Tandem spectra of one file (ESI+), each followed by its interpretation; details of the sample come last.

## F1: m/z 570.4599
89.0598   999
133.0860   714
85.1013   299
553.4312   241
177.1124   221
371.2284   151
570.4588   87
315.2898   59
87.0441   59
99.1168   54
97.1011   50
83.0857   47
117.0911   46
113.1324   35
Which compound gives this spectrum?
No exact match. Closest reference: Polidocanol, CCCCCCCCCCCCOCCOCCOCCOCCOCCOCCOCCOCCOCCO ([M+NH4]+ 600.4681), shifted by -30.0106 (-CH2O). (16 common, 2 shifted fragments) That gives C29H60O9 ([M+NH4]+). The scaffold is a hypothesis. RT 6.5 min.
Peak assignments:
  m/z 570.4588 C29H64NO9+ precursor
  m/z 553.4312 C29H61O9+ (NH3 lost)
  m/z 371.2284 C16H35O9+
  m/z 177.1124 C8H17O4+
  m/z 133.0860 C6H13O3+
  m/z 117.0911 C6H13O2+
  m/z 113.1324 C8H17+
  m/z 99.1168 C7H15+
  m/z 97.1011 C7H13+
  m/z 89.0598 C4H9O2+
  m/z 87.0441 C4H7O2+
  m/z 85.1013 C6H13+
  m/z 83.0857 C6H11+

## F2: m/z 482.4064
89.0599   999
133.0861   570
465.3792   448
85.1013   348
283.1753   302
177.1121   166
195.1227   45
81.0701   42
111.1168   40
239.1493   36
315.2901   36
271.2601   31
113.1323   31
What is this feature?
Likely formula C25H52O7 ([M+NH4]+, ion C25H56NO7+). Likely class: Organooxygen compounds. (p = 0.98). RT 6.5 min.
Peak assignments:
  m/z 465.3792 C25H53O7+ (NH3 lost)
  m/z 283.1753 C12H27O7+
  m/z 195.1227 C8H19O5+
  m/z 111.1168 C8H15+
  m/z 85.1013 C6H13+
  m/z 81.0701 C6H9+
Ranked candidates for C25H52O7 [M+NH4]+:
  CCCCCCCCCCCCCOCCOCCOCCOCCOCCOCCO: 0.30
  CC(C)CCCCCCCCCCOCCOCCOCCOCCOCCOCCO: 0.09
  not listed: 0.61

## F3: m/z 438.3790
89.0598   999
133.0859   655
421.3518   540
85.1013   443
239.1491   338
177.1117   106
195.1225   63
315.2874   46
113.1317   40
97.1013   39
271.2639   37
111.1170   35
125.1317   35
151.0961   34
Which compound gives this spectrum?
Likely formula C23H48O6 ([M+NH4]+, ion C23H52NO6+). Likely class: Organooxygen compounds. (p = 0.98). RT 6.5 min.
Peak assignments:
  m/z 421.3518 C23H49O6+ (NH3 lost)
  m/z 239.1491 C10H23O6+
  m/z 195.1225 C8H19O5+
  m/z 85.1013 C6H13+
Ranked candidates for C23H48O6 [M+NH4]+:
  2-[2-[2-[2-(2-tridecoxyethoxy)ethoxy]ethoxy]ethoxy]ethanol, CCCCCCCCCCCCCOCCOCCOCCOCCOCCO: 0.30
  not listed: 0.70

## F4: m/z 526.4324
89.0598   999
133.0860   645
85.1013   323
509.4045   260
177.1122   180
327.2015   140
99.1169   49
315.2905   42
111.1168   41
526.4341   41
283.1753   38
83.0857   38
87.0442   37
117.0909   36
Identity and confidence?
Likely formula C27H56O8 ([M+NH4]+, ion C27H60NO8+). Likely class: Organooxygen compounds. (p = 0.95). RT 6.5 min.
Peak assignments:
  m/z 526.4341 C27H60NO8+ precursor
  m/z 509.4045 C27H57O8+ (NH3 lost)
  m/z 327.2015 C14H31O8+
  m/z 111.1168 C8H15+
  m/z 99.1169 C7H15+
  m/z 85.1013 C6H13+
Ranked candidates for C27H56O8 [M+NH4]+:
  CCCCCCCCCCCCCOCCOCCOCCOCCOCCOCCOCCO: 0.19
  CCCCCCCCCCCC(C)OCCOCCOCCOCCOCCOCCOCCO (in silico): 0.10
  not listed: 0.71

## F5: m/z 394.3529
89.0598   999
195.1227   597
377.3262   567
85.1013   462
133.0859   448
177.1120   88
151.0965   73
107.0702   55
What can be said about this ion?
Likely formula C21H44O5 ([M+NH4]+, ion C21H48NO5+). Likely class: Organooxygen compounds. (p = 0.93). RT 6.6 min.
Peak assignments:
  m/z 377.3262 C21H45O5+ (NH3 lost)
  m/z 195.1227 C8H19O5+
  m/z 151.0965 C6H15O4+
  m/z 107.0702 C4H11O3+
  m/z 85.1013 C6H13+
Ranked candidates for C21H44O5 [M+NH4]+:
  2-[2-[2-(2-tridecoxyethoxy)ethoxy]ethoxy]ethanol, CCCCCCCCCCCCCOCCOCCOCCOCCO: 0.13
  2-[2-[2-(2-tridecan-7-yloxyethoxy)ethoxy]ethoxy]ethanol, CCCCCCC(CCCCCC)OCCOCCOCCOCCO: 0.06
  CCCCCCCCCCCC(C)OCCOCCOCCOCCO (in silico): 0.04
  not listed: 0.77

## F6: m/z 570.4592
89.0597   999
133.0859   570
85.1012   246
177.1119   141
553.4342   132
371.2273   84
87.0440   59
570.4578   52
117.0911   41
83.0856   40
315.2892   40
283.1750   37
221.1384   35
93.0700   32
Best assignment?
Likely formula C29H60O9 ([M+NH4]+, ion C29H64NO9+). Likely class: Organooxygen compounds. (p = 0.97). RT 6.6 min.
Peak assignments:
  m/z 570.4578 C29H64NO9+ precursor
  m/z 371.2273 C16H35O9+
  m/z 177.1119 C8H17O4+
  m/z 133.0859 C6H13O3+
  m/z 117.0911 C6H13O2+
  m/z 89.0597 C4H9O2+
  m/z 87.0440 C4H7O2+
  m/z 85.1012 C6H13+
  m/z 83.0856 C6H11+
Ranked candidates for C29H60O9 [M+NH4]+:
  CCCCCCCCCCCCCOCCOCCOCCOCCOCCOCCOCCOCCO: 0.30
  CC(C)CCCCCCCCCCOCCOCCOCCOCCOCCOCCOCCOCCO: 0.07
  not listed: 0.63

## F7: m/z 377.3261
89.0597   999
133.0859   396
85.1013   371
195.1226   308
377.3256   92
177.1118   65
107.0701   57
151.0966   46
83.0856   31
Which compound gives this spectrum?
The ion is C21H45O5+. Likely class: Organooxygen compounds. (p = 1.00). RT 6.6 min.
Peak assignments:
  m/z 377.3256 C21H45O5+ precursor
  m/z 195.1226 C8H19O5+
  m/z 151.0966 C6H15O4+
  m/z 107.0701 C4H11O3+
  m/z 85.1013 C6H13+

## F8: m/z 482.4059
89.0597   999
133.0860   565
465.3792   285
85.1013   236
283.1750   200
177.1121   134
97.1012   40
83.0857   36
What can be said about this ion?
Likely formula C25H52O7 ([M+NH4]+, ion C25H56NO7+). Likely class: Organooxygen compounds. (p = 0.98). RT 6.7 min.
Peak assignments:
  m/z 465.3792 C25H53O7+ (NH3 lost)
  m/z 283.1750 C12H27O7+
  m/z 85.1013 C6H13+
Ranked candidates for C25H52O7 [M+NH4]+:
  CCCCCCCCCCCCCOCCOCCOCCOCCOCCOCCO: 0.30
  CC(C)CCCCCCCCCCOCCOCCOCCOCCOCCOCCO: 0.09
  not listed: 0.61

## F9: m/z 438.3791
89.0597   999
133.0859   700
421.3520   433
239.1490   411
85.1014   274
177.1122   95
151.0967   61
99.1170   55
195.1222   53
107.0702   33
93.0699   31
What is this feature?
Likely formula C23H48O6 ([M+NH4]+, ion C23H52NO6+). Likely class: Organooxygen compounds. (p = 0.99). RT 6.7 min.
Peak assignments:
  m/z 421.3520 C23H49O6+ (NH3 lost)
  m/z 239.1490 C10H23O6+
  m/z 195.1222 C8H19O5+
  m/z 151.0967 C6H15O4+
  m/z 99.1170 C7H15+
  m/z 85.1014 C6H13+
Ranked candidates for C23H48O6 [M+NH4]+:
  2-[2-[2-[2-(2-tridecoxyethoxy)ethoxy]ethoxy]ethoxy]ethanol, CCCCCCCCCCCCCOCCOCCOCCOCCOCCO: 0.30
  not listed: 0.70

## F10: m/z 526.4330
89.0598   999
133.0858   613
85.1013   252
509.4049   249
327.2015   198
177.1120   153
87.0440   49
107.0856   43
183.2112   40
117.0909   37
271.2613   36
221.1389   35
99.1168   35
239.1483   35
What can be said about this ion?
Likely formula C27H56O8 ([M+NH4]+, ion C27H60NO8+). Likely class: Organooxygen compounds. (p = 0.95). RT 6.7 min.
Peak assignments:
  m/z 509.4049 C27H57O8+ (NH3 lost)
  m/z 327.2015 C14H31O8+
  m/z 183.2112 C13H27+
  m/z 107.0856 C8H11+
  m/z 87.0440 C4H7O2+
  m/z 85.1013 C6H13+
Ranked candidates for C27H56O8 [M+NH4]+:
  CCCCCCCCCCCCCOCCOCCOCCOCCOCCOCCOCCO: 0.19
  CCCCCCCCCCCC(C)OCCOCCOCCOCCOCCOCCOCCO (in silico): 0.10
  not listed: 0.71

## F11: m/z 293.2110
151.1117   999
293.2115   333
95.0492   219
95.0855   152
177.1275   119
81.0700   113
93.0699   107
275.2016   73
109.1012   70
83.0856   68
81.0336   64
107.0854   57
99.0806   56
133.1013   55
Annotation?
The ion is C18H29O3+. (p = 1.00). RT 6.7 min.
Peak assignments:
  m/z 293.2115 C18H29O3+ precursor
  m/z 177.1275 C12H17O+
  m/z 151.1117 C10H15O+
  m/z 133.1013 C10H13+
  m/z 109.1012 C8H13+
  m/z 107.0854 C8H11+
  m/z 99.0806 C6H11O+
  m/z 95.0855 C7H11+
  m/z 95.0492 C6H7O+
  m/z 93.0699 C7H9+
  m/z 83.0856 C6H11+
  m/z 81.0700 C6H9+
  m/z 81.0336 C5H5O+

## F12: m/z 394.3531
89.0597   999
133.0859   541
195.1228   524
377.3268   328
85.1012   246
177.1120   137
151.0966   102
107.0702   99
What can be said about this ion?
Likely formula C21H44O5 ([M+NH4]+, ion C21H48NO5+). Likely class: Organooxygen compounds. (p = 0.96). RT 6.8 min.
Peak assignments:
  m/z 377.3268 C21H45O5+ (NH3 lost)
  m/z 195.1228 C8H19O5+
  m/z 151.0966 C6H15O4+
  m/z 107.0702 C4H11O3+
  m/z 85.1012 C6H13+
Ranked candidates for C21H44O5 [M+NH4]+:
  2-[2-[2-(2-tridecoxyethoxy)ethoxy]ethoxy]ethanol, CCCCCCCCCCCCCOCCOCCOCCOCCO: 0.13
  2-[2-[2-(2-tridecan-7-yloxyethoxy)ethoxy]ethoxy]ethanol, CCCCCCC(CCCCCC)OCCOCCOCCOCCO: 0.06
  CCCCCCCCCCCC(C)OCCOCCOCCOCCO (in silico): 0.04
  not listed: 0.77

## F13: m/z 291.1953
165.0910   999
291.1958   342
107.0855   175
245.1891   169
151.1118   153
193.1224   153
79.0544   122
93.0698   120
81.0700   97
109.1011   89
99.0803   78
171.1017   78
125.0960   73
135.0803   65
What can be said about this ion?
The ion is C18H27O3+. (p = 1.00). RT 7.0 min.
Peak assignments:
  m/z 291.1958 C18H27O3+ precursor
  m/z 245.1891 C17H25O+ (CH2O2 lost)
  m/z 193.1224 C12H17O2+ (C6H10O lost)
  m/z 171.1017 C9H15O3+
  m/z 165.0910 C10H13O2+
  m/z 151.1118 C10H15O+
  m/z 125.0960 C8H13O+
  m/z 109.1011 C8H13+
  m/z 107.0855 C8H11+
  m/z 99.0803 C6H11O+
  m/z 93.0698 C7H9+
  m/z 81.0700 C6H9+
  m/z 79.0544 C6H7+

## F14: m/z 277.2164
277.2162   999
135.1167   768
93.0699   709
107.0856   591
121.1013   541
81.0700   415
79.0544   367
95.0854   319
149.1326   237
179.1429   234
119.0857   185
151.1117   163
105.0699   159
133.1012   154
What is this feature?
The ion is C18H29O2+. (p = 1.00). RT 7.2 min.
Peak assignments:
  m/z 277.2162 C18H29O2+ precursor
  m/z 179.1429 C12H19O+ (C6H10O lost)
  m/z 151.1117 C10H15O+
  m/z 149.1326 C11H17+
  m/z 135.1167 C10H15+
  m/z 133.1012 C10H13+
  m/z 121.1013 C9H13+
  m/z 119.0857 C9H11+
  m/z 107.0856 C8H11+
  m/z 105.0699 C8H9+
  m/z 95.0854 C7H11+
  m/z 93.0699 C7H9+
  m/z 81.0700 C6H9+
  m/z 79.0544 C6H7+

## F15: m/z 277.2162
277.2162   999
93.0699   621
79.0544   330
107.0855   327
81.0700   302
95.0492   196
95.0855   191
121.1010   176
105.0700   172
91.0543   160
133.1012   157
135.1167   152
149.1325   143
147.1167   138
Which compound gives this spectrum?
The ion is C18H29O2+. (p = 1.00). RT 7.3 min.
Peak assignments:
  m/z 277.2162 C18H29O2+ precursor
  m/z 149.1325 C11H17+
  m/z 147.1167 C11H15+
  m/z 135.1167 C10H15+
  m/z 133.1012 C10H13+
  m/z 121.1010 C9H13+
  m/z 107.0855 C8H11+
  m/z 105.0700 C8H9+
  m/z 95.0855 C7H11+
  m/z 95.0492 C6H7O+
  m/z 93.0699 C7H9+
  m/z 91.0543 C7H7+
  m/z 81.0700 C6H9+
  m/z 79.0544 C6H7+

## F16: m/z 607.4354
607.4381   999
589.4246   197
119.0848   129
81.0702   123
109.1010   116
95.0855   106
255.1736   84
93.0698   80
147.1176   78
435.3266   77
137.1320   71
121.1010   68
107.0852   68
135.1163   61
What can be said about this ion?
The ion is C39H59O5+. (p = 0.96). RT 7.3 min.
Peak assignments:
  m/z 607.4381 C39H59O5+ precursor
  m/z 589.4246 C39H57O4+ (H2O lost)
  m/z 435.3266 C30H43O2+
  m/z 255.1736 C18H23O+
  m/z 147.1176 C11H15+
  m/z 137.1320 C10H17+
  m/z 135.1163 C10H15+
  m/z 121.1010 C9H13+
  m/z 119.0848 C9H11+
  m/z 109.1010 C8H13+
  m/z 107.0852 C8H11+
  m/z 95.0855 C7H11+
  m/z 93.0698 C7H9+
  m/z 81.0702 C6H9+
Ranked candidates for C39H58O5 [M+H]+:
  CCCC1C2(O)CC(O)C3C4(C)CCC5(C)C6CC(C)(C(=O)O)CCC6(C)CCC5(C)C4CCC13C(Cc1ccccc1)O2: 0.07
  CC12CCC#CC(O)C3(CC1)C(O)CC1(C)C(=CC(=O)C4C5(C6CCCCC6)CCC(O)C(C)(CCO)C5CCC41C)C3C2 (in silico): 0.06
  not listed: 0.87

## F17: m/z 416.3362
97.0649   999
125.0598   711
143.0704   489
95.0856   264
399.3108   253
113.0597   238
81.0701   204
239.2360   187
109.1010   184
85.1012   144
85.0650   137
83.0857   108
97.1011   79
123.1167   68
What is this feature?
Likely formula C23H42O5 ([M+NH4]+, ion C23H46NO5+). Likely class: Fatty Acyls. (p = 0.99). RT 7.5 min.
Peak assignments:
  m/z 399.3108 C23H43O5+ (NH3 lost)
  m/z 239.2360 C16H31O+
  m/z 143.0704 C7H11O3+
  m/z 125.0598 C7H9O2+
  m/z 123.1167 C9H15+
  m/z 113.0597 C6H9O2+
  m/z 109.1010 C8H13+
  m/z 97.1011 C7H13+
  m/z 97.0649 C6H9O+
  m/z 95.0856 C7H11+
  m/z 85.1012 C6H13+
  m/z 85.0650 C5H9O+
  m/z 83.0857 C6H11+
  m/z 81.0701 C6H9+

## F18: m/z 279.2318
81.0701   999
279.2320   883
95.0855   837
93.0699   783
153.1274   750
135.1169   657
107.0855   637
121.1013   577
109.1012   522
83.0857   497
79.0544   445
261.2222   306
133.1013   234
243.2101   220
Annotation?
The ion is C18H31O2+. Likely class: Fatty Acyls. (p = 1.00). RT 7.5 min.
Peak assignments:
  m/z 279.2320 C18H31O2+ precursor
  m/z 261.2222 C18H29O+ (H2O lost)
  m/z 243.2101 C18H27+ (2 H2O lost)
  m/z 153.1274 C10H17O+
  m/z 135.1169 C10H15+
  m/z 133.1013 C10H13+
  m/z 121.1013 C9H13+
  m/z 109.1012 C8H13+
  m/z 107.0855 C8H11+
  m/z 95.0855 C7H11+
  m/z 93.0699 C7H9+
  m/z 83.0857 C6H11+
  m/z 81.0701 C6H9+
  m/z 79.0544 C6H7+

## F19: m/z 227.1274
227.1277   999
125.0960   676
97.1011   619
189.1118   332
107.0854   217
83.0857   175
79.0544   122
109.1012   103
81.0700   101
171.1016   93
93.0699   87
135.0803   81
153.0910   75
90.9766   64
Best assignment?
The ion is C12H19O4+. (p = 1.00). RT 7.8 min.
Peak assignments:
  m/z 227.1277 C12H19O4+ precursor
  m/z 189.1118 C9H17O4+ (C3H2 lost)
  m/z 171.1016 C9H15O3+ (C3H4O lost)
  m/z 153.0910 C9H13O2+ (C3H6O2 lost)
  m/z 125.0960 C8H13O+
  m/z 109.1012 C8H13+
  m/z 107.0854 C8H11+
  m/z 97.1011 C7H13+
  m/z 93.0699 C7H9+
  m/z 83.0857 C6H11+
  m/z 81.0700 C6H9+
  m/z 79.0544 C6H7+

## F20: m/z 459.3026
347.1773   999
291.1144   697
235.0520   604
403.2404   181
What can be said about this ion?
Likely formula C28H43O3P ([M+H]+, ion C28H44O3P+). Likely class: Benzene and substituted derivatives. (p = 0.90). RT 8.4 min.
Peak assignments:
  m/z 403.2404 C24H36O3P+ (C4H8 lost)
  m/z 347.1773 C20H28O3P+
  m/z 291.1144 C16H20O3P+
  m/z 235.0520 C12H12O3P+
Ranked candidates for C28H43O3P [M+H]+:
  bis(2,4-ditert-butylphenyl) hydrogen phosphite, CC(C)(C)c1ccc(OP(O)Oc2ccc(C(C)(C)C)cc2C(C)(C)C)c(C(C)(C)C)c1: 0.49
  bis(3,5-ditert-butylphenyl) hydrogen phosphite, CC(C)(C)c1cc(OP(O)Oc2cc(C(C)(C)C)cc(C(C)(C)C)c2)cc(C(C)(C)C)c1: 0.03
  bis(3,4-ditert-butylphenyl) hydrogen phosphite, CC(C)(C)c1ccc(OP(O)Oc2ccc(C(C)(C)C)c(C(C)(C)C)c2)cc1C(C)(C)C: 0.03
  not listed: 0.45

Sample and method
Organism listed for the study: Homo sapiens
Instrument: Q Exactive
Setting: house
Extract: ethanol
Material: surface swab
Title: Homechem LCMS data
Keywords: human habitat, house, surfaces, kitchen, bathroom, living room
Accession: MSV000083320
